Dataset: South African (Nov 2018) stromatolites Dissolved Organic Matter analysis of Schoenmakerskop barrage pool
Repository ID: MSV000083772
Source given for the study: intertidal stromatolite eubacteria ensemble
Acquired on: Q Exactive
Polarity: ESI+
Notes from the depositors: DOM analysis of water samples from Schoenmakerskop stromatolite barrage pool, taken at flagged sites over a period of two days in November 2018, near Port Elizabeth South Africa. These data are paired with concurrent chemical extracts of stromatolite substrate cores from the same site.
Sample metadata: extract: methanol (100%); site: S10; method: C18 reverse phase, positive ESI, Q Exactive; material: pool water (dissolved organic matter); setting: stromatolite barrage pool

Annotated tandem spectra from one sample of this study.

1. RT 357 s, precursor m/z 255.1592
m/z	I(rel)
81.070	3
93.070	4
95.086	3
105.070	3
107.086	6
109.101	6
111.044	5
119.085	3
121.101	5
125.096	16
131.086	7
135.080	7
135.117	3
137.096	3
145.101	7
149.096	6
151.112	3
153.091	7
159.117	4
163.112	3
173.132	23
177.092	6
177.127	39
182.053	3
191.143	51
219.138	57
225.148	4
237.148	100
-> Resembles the [M+H]+ spectrum of 3-Butylidene-6,7-dihydroxy-4,5,6,7-tetrahydro-2-benzofuran-1(3H)-one (CCC=Cc1oc(O)c2c1CCC(O)C2O, m/z 225.1121); the precursor differs by +C2H6. That gives C14H22O4 ([M+H]+). The scaffold is a hypothesis.
Peak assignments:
  237.148: C14H21O3+ loss of H2O
  219.138: C14H19O2+ loss of 2 H2O
  191.143: C13H19O+ loss of CH2O2 + H2O
  177.127: C12H17O+ loss of C2H6O3
  177.092: C11H13O2+ loss of C3H10O2
  173.132: C13H17+ loss of CH6O4
  163.112: C11H15O+ loss of C3H8O3
  159.117: C12H15+ loss of C2H8O4
  153.091: C9H13O2+ loss of C5H10O2
  151.112: C10H15O+ loss of C4H8O3
  149.096: C10H13O+ loss of C4H10O3
  145.101: C11H13+ loss of C3H10O4
  137.096: C9H13O+ loss of C5H10O3
  135.117: C10H15+ loss of C4H8O4
  131.086: C10H11+ loss of C4H12O4
  125.096: C8H13O+ loss of C6H10O3
  119.085: C9H11+ loss of C5H12O4
  109.101: C8H13+ loss of C6H10O4
  107.086: C8H11+ loss of C6H12O4
  105.070: C8H9+ loss of C6H14O4
  93.070: C7H9+ loss of C7H14O4
  81.070: C6H9+ loss of C8H14O4

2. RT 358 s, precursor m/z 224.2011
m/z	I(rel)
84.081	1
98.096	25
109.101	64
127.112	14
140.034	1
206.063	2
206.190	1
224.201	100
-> Likely formula C14H25NO ([M+H]+, ion C14H26NO+).
Peak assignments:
  224.201: C14H26NO+ precursor
  127.112: C8H15O+ loss of C6H11N
  109.101: C8H13+ loss of C6H13NO
  98.096: C6H12N+ loss of C8H14O

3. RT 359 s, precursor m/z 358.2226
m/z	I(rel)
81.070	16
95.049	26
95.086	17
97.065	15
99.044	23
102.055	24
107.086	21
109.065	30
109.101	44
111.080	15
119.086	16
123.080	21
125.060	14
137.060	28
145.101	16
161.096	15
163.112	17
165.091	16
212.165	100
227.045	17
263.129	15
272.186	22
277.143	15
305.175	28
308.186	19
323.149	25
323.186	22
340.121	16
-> The ion is C18H32NO6+.
Peak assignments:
  323.186: C18H27O5+ loss of H2O + NH3
  308.186: C17H26NO4+ loss of CH6O2
  305.175: C18H25O4+ loss of 2 H2O + NH3
  277.143: C16H21O4+ loss of C2H11NO2
  272.186: C14H26NO4+ loss of C4H6O2
  212.165: C12H22NO2+ loss of C6H10O4
  165.091: C10H13O2+ loss of C8H19NO4
  163.112: C11H15O+ loss of C7H17NO5
  161.096: C11H13O+ loss of C7H19NO5
  145.101: C11H13+
  137.060: C8H9O2+
  125.060: C7H9O2+
  123.080: C8H11O+
  119.086: C9H11+
  111.080: C7H11O+
  109.101: C8H13+
  109.065: C7H9O+
  107.086: C8H11+
  99.044: C5H7O2+
  97.065: C6H9O+
  95.086: C7H11+
  95.049: C6H7O+
  81.070: C6H9+

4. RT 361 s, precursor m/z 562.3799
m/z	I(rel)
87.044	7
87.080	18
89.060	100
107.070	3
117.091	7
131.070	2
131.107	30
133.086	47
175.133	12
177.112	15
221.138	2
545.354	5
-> Likely formula C25H52O12 ([M+NH4]+, ion C25H56NO12+). Likely class: Organooxygen compounds.
Candidates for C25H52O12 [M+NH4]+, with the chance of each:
  CCCOCCOCCOCCOCCOCCOCCOCCOCCOCCOCCOCCO (0.43)
  CC(C)OCCOCCOCCOCCOCCOCCOCCOCCOCCOCCOCCO (0.24)
  not listed (0.33)
Peak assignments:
  545.354: C25H53O12+ loss of NH3
  177.112: C8H17O4+
  175.133: C9H19O3+
  131.107: C7H15O2+
  117.091: C6H13O2+
  89.060: C4H9O2+
  87.080: C5H11O+
  87.044: C4H7O2+

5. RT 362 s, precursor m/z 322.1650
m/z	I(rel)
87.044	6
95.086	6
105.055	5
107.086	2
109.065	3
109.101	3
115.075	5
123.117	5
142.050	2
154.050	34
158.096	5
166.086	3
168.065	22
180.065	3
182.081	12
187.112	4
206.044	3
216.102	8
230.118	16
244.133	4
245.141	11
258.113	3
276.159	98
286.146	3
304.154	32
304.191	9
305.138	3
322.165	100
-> Likely formula C17H23NO5 ([M+H]+, ion C17H24NO5+).
Peak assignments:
  322.165: C17H24NO5+ precursor
  304.154: C17H22NO4+ loss of H2O
  276.159: C16H22NO3+ loss of CH2O2
  245.141: C15H19NO2+•
  244.133: C15H18NO2+ loss of C2H6O3
  230.118: C14H16NO2+ loss of C3H8O3
  216.102: C13H14NO2+ loss of C4H10O3
  187.112: C13H15O+ loss of C4H9NO4
  182.081: C9H12NO3+ loss of C8H12O2
  168.065: C8H10NO3+ loss of C9H14O2
  158.096: C11H12N+ loss of C6H12O5
  154.050: C7H8NO3+ loss of C10H16O2
  123.117: C9H15+ loss of C8H9NO5
  115.075: C6H11O2+
  105.055: C4H9O3+
  95.086: C7H11+
  87.044: C4H7O2+

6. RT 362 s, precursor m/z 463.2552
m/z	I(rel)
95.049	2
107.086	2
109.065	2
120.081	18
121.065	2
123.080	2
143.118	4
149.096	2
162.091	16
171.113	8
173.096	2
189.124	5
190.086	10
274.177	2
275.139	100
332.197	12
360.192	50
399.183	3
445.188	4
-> Likely formula C23H34N4O6 ([M+H]+, ion C23H35N4O6+).
Peak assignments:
  360.192: C19H26N3O4+ loss of C4H9NO2
  332.197: C18H26N3O3+ loss of C5H9NO3
  275.139: C15H19N2O3+ loss of C8H16N2O3
  190.086: C11H12NO2+
  189.124: C8H17N2O3+
  171.113: C8H15N2O2+
  162.091: C10H12NO+
  120.081: C8H10N+

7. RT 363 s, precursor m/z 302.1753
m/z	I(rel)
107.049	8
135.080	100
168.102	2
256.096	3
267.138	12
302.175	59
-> The ion is C18H24NO3+. Likely class: Benzene and substituted derivatives.
Peak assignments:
  302.175: C18H24NO3+ precursor
  267.138: C18H19O2+ loss of H2O + NH3
  135.080: C9H11O+ loss of C9H13NO2
  107.049: C7H7O+ loss of C11H17NO2

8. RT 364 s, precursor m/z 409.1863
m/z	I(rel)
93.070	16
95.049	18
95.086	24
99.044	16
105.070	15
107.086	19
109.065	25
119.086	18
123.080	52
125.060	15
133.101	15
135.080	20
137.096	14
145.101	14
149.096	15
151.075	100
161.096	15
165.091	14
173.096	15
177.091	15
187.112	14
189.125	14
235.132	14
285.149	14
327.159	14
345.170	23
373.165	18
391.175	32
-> Likely formula C21H28O8 ([M+H]+, ion C21H29O8+).
Peak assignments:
  391.175: C21H27O7+ loss of H2O
  373.165: C21H25O6+ loss of 2 H2O
  345.170: C20H25O5+ loss of CH2O2 + H2O
  327.159: C20H23O4+ loss of CH6O4
  285.149: C18H21O3+ loss of C3H8O5
  187.112: C13H15O+
  177.091: C11H13O2+
  173.096: C12H13O+
  165.091: C10H13O2+
  161.096: C11H13O+
  151.075: C9H11O2+
  149.096: C10H13O+
  145.101: C11H13+
  137.096: C9H13O+
  135.080: C9H11O+
  125.060: C7H9O2+
  123.080: C8H11O+
  119.086: C9H11+
  109.065: C7H9O+
  107.086: C8H11+
  105.070: C8H9+
  99.044: C5H7O2+
  95.086: C7H11+
  95.049: C6H7O+
  93.070: C7H9+

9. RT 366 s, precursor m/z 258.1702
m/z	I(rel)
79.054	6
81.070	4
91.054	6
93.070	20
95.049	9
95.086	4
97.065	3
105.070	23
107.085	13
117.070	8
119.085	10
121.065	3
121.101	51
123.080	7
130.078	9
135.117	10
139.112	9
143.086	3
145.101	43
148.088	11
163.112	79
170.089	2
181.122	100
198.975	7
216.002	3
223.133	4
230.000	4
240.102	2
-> The ion is C13H24NO4+.
Peak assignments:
  181.122: C11H17O2+ loss of C2H7NO2
  163.112: C11H15O+ loss of C2H9NO3
  148.088: C10H12O+•
  145.101: C11H13+ loss of C2H11NO4
  139.112: C9H15O+ loss of C4H9NO3
  135.117: C10H15+ loss of C3H9NO4
  123.080: C8H11O+ loss of C5H13NO3
  119.085: C9H11+ loss of C4H13NO4
  117.070: C9H9+ loss of C4H15NO4
  107.085: C8H11+ loss of C5H13NO4
  105.070: C8H9+ loss of C5H15NO4
  95.086: C7H11+ loss of C6H13NO4
  95.049: C6H7O+ loss of C7H17NO3
  93.070: C7H9+ loss of C6H15NO4
  91.054: C7H7+ loss of C6H17NO4
  81.070: C6H9+ loss of C7H15NO4
  79.054: C6H7+ loss of C7H17NO4

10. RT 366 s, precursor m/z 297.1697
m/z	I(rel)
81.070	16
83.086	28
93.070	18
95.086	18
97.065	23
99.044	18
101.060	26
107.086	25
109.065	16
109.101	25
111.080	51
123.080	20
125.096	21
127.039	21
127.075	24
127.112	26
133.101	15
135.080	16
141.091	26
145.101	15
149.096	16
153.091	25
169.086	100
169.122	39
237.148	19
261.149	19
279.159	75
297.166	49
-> The ion is C16H25O5+.
Peak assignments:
  279.159: C16H23O4+ loss of H2O
  261.149: C16H21O3+ loss of 2 H2O
  237.148: C14H21O3+ loss of C2H4O2
  169.122: C10H17O2+ loss of C6H8O3
  169.086: C9H13O3+ loss of C7H12O2
  153.091: C9H13O2+ loss of C7H12O3
  149.096: C10H13O+ loss of C6H12O4
  145.101: C11H13+ loss of C5H12O5
  141.091: C8H13O2+ loss of C8H12O3
  135.080: C9H11O+ loss of C7H14O4
  127.112: C8H15O+ loss of C8H10O4
  127.075: C7H11O2+ loss of C9H14O3
  127.039: C6H7O3+ loss of C10H18O2
  125.096: C8H13O+ loss of C8H12O4
  123.080: C8H11O+ loss of C8H14O4
  111.080: C7H11O+ loss of C9H14O4
  109.101: C8H13+ loss of C8H12O5
  109.065: C7H9O+ loss of C9H16O4
  107.086: C8H11+ loss of C8H14O5
  101.060: C5H9O2+ loss of C11H16O3
  99.044: C5H7O2+ loss of C11H18O3
  97.065: C6H9O+
  95.086: C7H11+
  93.070: C7H9+
  83.086: C6H11+
  81.070: C6H9+

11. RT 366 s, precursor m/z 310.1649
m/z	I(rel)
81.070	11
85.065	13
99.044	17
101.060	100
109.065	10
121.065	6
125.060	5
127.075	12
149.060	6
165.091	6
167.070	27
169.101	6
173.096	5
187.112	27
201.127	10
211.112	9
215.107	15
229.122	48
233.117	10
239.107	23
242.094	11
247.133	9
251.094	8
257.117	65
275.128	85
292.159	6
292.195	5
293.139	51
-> Likely formula C16H20O5 ([M+NH4]+, ion C16H24NO5+).
Peak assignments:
  293.139: C16H21O5+ loss of NH3
  275.128: C16H19O4+ loss of H2O + NH3
  257.117: C16H17O3+ loss of 2 H2O + NH3
  247.133: C15H19O3+ loss of CH5NO2
  242.094: C15H14O3+•
  239.107: C16H15O2+ loss of H9NO3
  233.117: C14H17O3+ loss of C2H7NO2
  229.122: C15H17O2+ loss of CH7NO3
  215.107: C14H15O2+ loss of C2H9NO3
  211.112: C15H15O+ loss of CH9NO4
  201.127: C14H17O+ loss of C2H7NO4
  187.112: C13H15O+ loss of C3H9NO4
  173.096: C12H13O+ loss of C4H11NO4
  169.101: C13H13+ loss of C3H11NO5
  167.070: C9H11O3+ loss of C7H13NO2
  165.091: C10H13O2+ loss of C6H11NO3
  149.060: C9H9O2+ loss of C7H15NO3
  127.075: C7H11O2+ loss of C9H13NO3
  125.060: C7H9O2+ loss of C9H15NO3
  121.065: C8H9O+ loss of C8H15NO4
  109.065: C7H9O+
  101.060: C5H9O2+
  99.044: C5H7O2+
  85.065: C5H9O+
  81.070: C6H9+

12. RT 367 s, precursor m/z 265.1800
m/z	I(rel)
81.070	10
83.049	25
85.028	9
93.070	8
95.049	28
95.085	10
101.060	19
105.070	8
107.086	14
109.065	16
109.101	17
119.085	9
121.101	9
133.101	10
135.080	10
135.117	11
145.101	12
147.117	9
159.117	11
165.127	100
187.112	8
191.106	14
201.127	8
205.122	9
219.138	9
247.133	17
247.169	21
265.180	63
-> The ion is C16H25O3+.
Peak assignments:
  265.180: C16H25O3+ precursor
  247.169: C16H23O2+ loss of H2O
  219.138: C14H19O2+ loss of C2H6O
  205.122: C13H17O2+ loss of C3H8O
  201.127: C14H17O+ loss of C2H8O2
  191.106: C12H15O2+ loss of C4H10O
  187.112: C13H15O+ loss of C3H10O2
  165.127: C11H17O+ loss of C5H8O2
  159.117: C12H15+ loss of C4H10O3
  147.117: C11H15+ loss of C5H10O3
  145.101: C11H13+ loss of C5H12O3
  135.117: C10H15+ loss of C6H10O3
  135.080: C9H11O+ loss of C7H14O2
  119.085: C9H11+ loss of C7H14O3
  109.101: C8H13+ loss of C8H12O3
  109.065: C7H9O+ loss of C9H16O2
  107.086: C8H11+ loss of C8H14O3
  105.070: C8H9+ loss of C8H16O3
  101.060: C5H9O2+ loss of C11H16O
  95.085: C7H11+ loss of C9H14O3
  95.049: C6H7O+ loss of C10H18O2
  93.070: C7H9+ loss of C9H16O3
  85.028: C4H5O2+ loss of C12H20O
  83.049: C5H7O+ loss of C11H18O2
  81.070: C6H9+ loss of C10H16O3

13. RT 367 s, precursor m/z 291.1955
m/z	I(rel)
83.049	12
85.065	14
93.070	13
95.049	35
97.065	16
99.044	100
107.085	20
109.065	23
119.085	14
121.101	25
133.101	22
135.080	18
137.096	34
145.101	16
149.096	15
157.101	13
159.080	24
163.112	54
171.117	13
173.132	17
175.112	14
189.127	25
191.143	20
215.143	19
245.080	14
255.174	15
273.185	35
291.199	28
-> Level 3: related to the [M+H]+ ion of androstanedione, CC12CCC3C(CCC4CC(=O)CCC43C)C1CCC2=O, with +O -CH2 (+1.9793 Da). Ion C18H27O3+, neutral C18H26O3. The scaffold is a hypothesis.
Peak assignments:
  273.185: C18H25O2+ loss of H2O
  255.174: C18H23O+ loss of 2 H2O
  215.143: C15H19O+ loss of C3H8O2
  189.127: C13H17O+ loss of C5H10O2
  175.112: C12H15O+ loss of C6H12O2
  173.132: C13H17+ loss of C5H10O3
  171.117: C13H15+ loss of C5H12O3
  163.112: C11H15O+ loss of C7H12O2
  159.080: C11H11O+ loss of C7H16O2
  157.101: C12H13+ loss of C6H14O3
  149.096: C10H13O+ loss of C8H14O2
  145.101: C11H13+ loss of C7H14O3
  137.096: C9H13O+ loss of C9H14O2
  135.080: C9H11O+ loss of C9H16O2
  119.085: C9H11+ loss of C9H16O3
  109.065: C7H9O+ loss of C11H18O2
  107.085: C8H11+ loss of C10H16O3
  99.044: C5H7O2+ loss of C13H20O
  97.065: C6H9O+ loss of C12H18O2
  95.049: C6H7O+ loss of C12H20O2
  93.070: C7H9+ loss of C11H18O3
  83.049: C5H7O+

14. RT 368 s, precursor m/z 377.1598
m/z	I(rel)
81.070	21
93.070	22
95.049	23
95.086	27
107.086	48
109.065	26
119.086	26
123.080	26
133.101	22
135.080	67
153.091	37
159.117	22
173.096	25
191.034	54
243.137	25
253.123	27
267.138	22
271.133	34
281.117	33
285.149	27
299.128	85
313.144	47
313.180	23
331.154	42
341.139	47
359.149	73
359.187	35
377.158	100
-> The ion is C20H25O7+.
Peak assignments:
  377.158: C20H25O7+ precursor
  359.149: C20H23O6+ loss of H2O
  341.139: C20H21O5+ loss of 2 H2O
  331.154: C19H23O5+ loss of CH2O2
  313.144: C19H21O4+ loss of CH2O2 + H2O
  299.128: C18H19O4+ loss of C2H6O3
  285.149: C18H21O3+ loss of C2H4O4
  281.117: C18H17O3+ loss of C2H8O4
  271.133: C17H19O3+ loss of C3H6O4
  267.138: C18H19O2+ loss of C2H6O5
  253.123: C17H17O2+ loss of C3H8O5
  243.137: C16H19O2+ loss of C4H6O5
  191.034: C10H7O4+ loss of C10H18O3
  173.096: C12H13O+
  159.117: C12H15+
  153.091: C9H13O2+
  135.080: C9H11O+
  123.080: C8H11O+
  119.086: C9H11+
  109.065: C7H9O+
  107.086: C8H11+
  95.086: C7H11+
  95.049: C6H7O+
  93.070: C7H9+
  81.070: C6H9+

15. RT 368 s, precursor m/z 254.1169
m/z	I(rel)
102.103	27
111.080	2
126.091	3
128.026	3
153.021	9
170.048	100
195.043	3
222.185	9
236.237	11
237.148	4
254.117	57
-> C11H16ClN5, seen as [M+H]+. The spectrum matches Proguanil, CC(C)N=C(N)N=C(N)Nc1ccc(Cl)cc1 (MSI level 2). Compound class: Organic nitrogen compounds / Organonitrogen compounds.
Peak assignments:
  254.117: C11H17ClN5+ precursor
  195.043: C8H8ClN4+ loss of C3H9N
  170.048: C7H9ClN3+ (piece *N=C(N)Nc1ccc(Cl)cc1)
  153.021: C7H6ClN2+ loss of C4H11N3
  128.026: C6H7ClN+ (piece *Nc1ccc(Cl)cc1)
  102.103: C4H12N3+ loss of C7H5ClN2

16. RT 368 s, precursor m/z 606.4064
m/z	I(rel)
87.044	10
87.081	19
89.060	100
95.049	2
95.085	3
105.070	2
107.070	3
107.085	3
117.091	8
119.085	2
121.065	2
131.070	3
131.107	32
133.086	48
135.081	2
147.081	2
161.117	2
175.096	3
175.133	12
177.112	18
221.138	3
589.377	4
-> Likely formula C27H56O13 ([M+NH4]+, ion C27H60NO13+). Likely class: Organooxygen compounds.
Candidates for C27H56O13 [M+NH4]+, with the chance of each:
  CCCOCCOCCOCCOCCOCCOCCOCCOCCOCCOCCOCCOCCO (0.28)
  CC(C)OCCOCCOCCOCCOCCOCCOCCOCCOCCOCCOCCOCCO (0.24)
  not listed (0.48)
Peak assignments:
  589.377: C27H57O13+ loss of NH3
  177.112: C8H17O4+
  175.133: C9H19O3+
  131.107: C7H15O2+
  117.091: C6H13O2+
  89.060: C4H9O2+
  87.081: C5H11O+
  87.044: C4H7O2+

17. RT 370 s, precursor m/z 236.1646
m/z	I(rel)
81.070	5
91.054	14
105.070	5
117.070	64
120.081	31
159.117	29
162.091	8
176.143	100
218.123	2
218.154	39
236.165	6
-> Likely formula C14H21NO2 ([M+H]+, ion C14H22NO2+). Likely class: Benzene and substituted derivatives.
Peak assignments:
  236.165: C14H22NO2+ precursor
  218.154: C14H20NO+ loss of H2O
  176.143: C12H18N+ loss of C2H4O2
  162.091: C10H12NO+ loss of C4H10O
  159.117: C12H15+ loss of C2H7NO2
  120.081: C8H10N+ loss of C6H12O2
  117.070: C9H9+ loss of C5H13NO2
  105.070: C8H9+ loss of C6H13NO2
  91.054: C7H7+ loss of C7H15NO2
  81.070: C6H9+ loss of C8H13NO2

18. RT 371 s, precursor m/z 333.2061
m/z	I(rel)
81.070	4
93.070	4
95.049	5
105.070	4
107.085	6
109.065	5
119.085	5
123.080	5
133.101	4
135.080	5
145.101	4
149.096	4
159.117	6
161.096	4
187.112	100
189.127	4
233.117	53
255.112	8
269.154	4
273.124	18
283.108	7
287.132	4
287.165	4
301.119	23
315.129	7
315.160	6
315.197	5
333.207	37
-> The ion is C20H29O4+.
Peak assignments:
  333.207: C20H29O4+ precursor
  269.154: C18H21O2+ loss of C2H8O2
  233.117: C14H17O3+ loss of C6H12O
  189.127: C13H17O+ loss of C7H12O3
  187.112: C13H15O+ loss of C7H14O3
  161.096: C11H13O+ loss of C9H16O3
  159.117: C12H15+ loss of C8H14O4
  149.096: C10H13O+ loss of C10H16O3
  145.101: C11H13+ loss of C9H16O4
  135.080: C9H11O+ loss of C11H18O3
  123.080: C8H11O+
  119.085: C9H11+
  109.065: C7H9O+
  107.085: C8H11+
  105.070: C8H9+
  95.049: C6H7O+
  93.070: C7H9+
  81.070: C6H9+

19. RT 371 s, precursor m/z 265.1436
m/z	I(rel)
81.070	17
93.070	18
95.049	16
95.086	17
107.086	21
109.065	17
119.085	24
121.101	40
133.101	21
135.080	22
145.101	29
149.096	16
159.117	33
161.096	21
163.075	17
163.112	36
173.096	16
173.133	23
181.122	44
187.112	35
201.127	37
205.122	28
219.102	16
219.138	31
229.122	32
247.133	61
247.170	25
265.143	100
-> The ion is C15H21O4+.
Peak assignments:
  265.143: C15H21O4+ precursor
  247.133: C15H19O3+ loss of H2O
  229.122: C15H17O2+ loss of 2 H2O
  219.138: C14H19O2+ loss of CH2O2
  219.102: C13H15O3+ loss of C2H6O
  205.122: C13H17O2+ loss of C2H4O2
  201.127: C14H17O+ loss of CH2O2 + H2O
  187.112: C13H15O+ loss of C2H6O3
  181.122: C11H17O2+ loss of C4H4O2
  173.133: C13H17+ loss of C2H4O4
  173.096: C12H13O+ loss of C3H8O3
  163.112: C11H15O+ loss of C4H6O3
  163.075: C10H11O2+ loss of C5H10O2
  161.096: C11H13O+ loss of C4H8O3
  159.117: C12H15+ loss of C3H6O4
  149.096: C10H13O+ loss of C5H8O3
  145.101: C11H13+ loss of C4H8O4
  135.080: C9H11O+ loss of C6H10O3
  119.085: C9H11+ loss of C6H10O4
  109.065: C7H9O+ loss of C8H12O3
  107.086: C8H11+ loss of C7H10O4
  95.086: C7H11+ loss of C8H10O4
  95.049: C6H7O+ loss of C9H14O3
  93.070: C7H9+ loss of C8H12O4
  81.070: C6H9+ loss of C9H12O4

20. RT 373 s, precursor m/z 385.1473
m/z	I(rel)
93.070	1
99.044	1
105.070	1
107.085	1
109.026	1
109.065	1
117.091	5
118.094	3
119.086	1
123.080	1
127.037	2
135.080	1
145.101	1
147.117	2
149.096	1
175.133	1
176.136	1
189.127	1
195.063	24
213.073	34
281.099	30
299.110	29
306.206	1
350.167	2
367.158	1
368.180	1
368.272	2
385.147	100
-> Likely formula C16H26O9 ([M+Na]+, ion C16H26NaO9+).
Candidates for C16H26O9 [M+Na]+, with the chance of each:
  CC(O)CC(=O)OC(C)CC(=O)OC(C)CC(=O)OC(C)CC(=O)O (0.46)
  CCC(O)C(=O)OC(CC)C(=O)OC(CC)C(=O)OC(CC)C(=O)O (0.04)
  not listed (0.50)
Peak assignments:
  385.147: C16H26NaO9+ precursor
  299.110: C12H20NaO7+ loss of C4H6O2
  281.099: C12H18NaO6+ loss of C4H8O3
  213.073: C8H14NaO5+ loss of C8H12O4
  195.063: C8H12NaO4+ loss of C8H14O5
  189.127: C13H17O+ loss of C3H9NaO8
  175.133: C9H19O3+
  147.117: C11H15+
  127.037: C4H8NaO3+
  117.091: C6H13O2+

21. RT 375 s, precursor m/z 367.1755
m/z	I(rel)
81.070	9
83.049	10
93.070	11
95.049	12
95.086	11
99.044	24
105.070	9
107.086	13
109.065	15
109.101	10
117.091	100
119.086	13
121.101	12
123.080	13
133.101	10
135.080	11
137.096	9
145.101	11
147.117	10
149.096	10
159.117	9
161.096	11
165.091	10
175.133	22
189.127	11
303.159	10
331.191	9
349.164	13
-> The ion is C19H27O7+.
Peak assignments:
  349.164: C19H25O6+ loss of H2O
  303.159: C18H23O4+ loss of CH2O2 + H2O
  189.127: C13H17O+ loss of C6H10O6
  175.133: C9H19O3+ loss of C10H8O4
  165.091: C10H13O2+
  161.096: C11H13O+
  159.117: C12H15+
  149.096: C10H13O+
  147.117: C11H15+
  145.101: C11H13+
  137.096: C9H13O+
  135.080: C9H11O+
  123.080: C8H11O+
  119.086: C9H11+
  117.091: C6H13O2+
  109.101: C8H13+
  109.065: C7H9O+
  107.086: C8H11+
  105.070: C8H9+
  99.044: C5H7O2+
  95.086: C7H11+
  95.049: C6H7O+
  93.070: C7H9+
  83.049: C5H7O+
  81.070: C6H9+

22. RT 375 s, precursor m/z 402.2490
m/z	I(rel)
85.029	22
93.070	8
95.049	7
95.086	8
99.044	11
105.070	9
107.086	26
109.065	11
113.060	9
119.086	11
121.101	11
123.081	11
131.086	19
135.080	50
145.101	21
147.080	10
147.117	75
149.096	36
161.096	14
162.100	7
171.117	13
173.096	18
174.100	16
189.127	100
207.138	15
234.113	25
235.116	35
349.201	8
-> Likely formula C20H32O7 ([M+NH4]+, ion C20H36NO7+).
Peak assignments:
  349.201: C20H29O5+ loss of 2 H2O + NH3
  207.138: C13H19O2+ loss of C7H17NO5
  189.127: C13H17O+
  173.096: C12H13O+
  171.117: C13H15+
  161.096: C11H13O+
  149.096: C10H13O+
  147.117: C11H15+
  147.080: C10H11O+
  145.101: C11H13+
  135.080: C9H11O+
  131.086: C10H11+
  123.081: C8H11O+
  119.086: C9H11+
  113.060: C6H9O2+
  109.065: C7H9O+
  107.086: C8H11+
  105.070: C8H9+
  99.044: C5H7O2+
  95.086: C7H11+
  95.049: C6H7O+
  93.070: C7H9+
  85.029: C4H5O2+
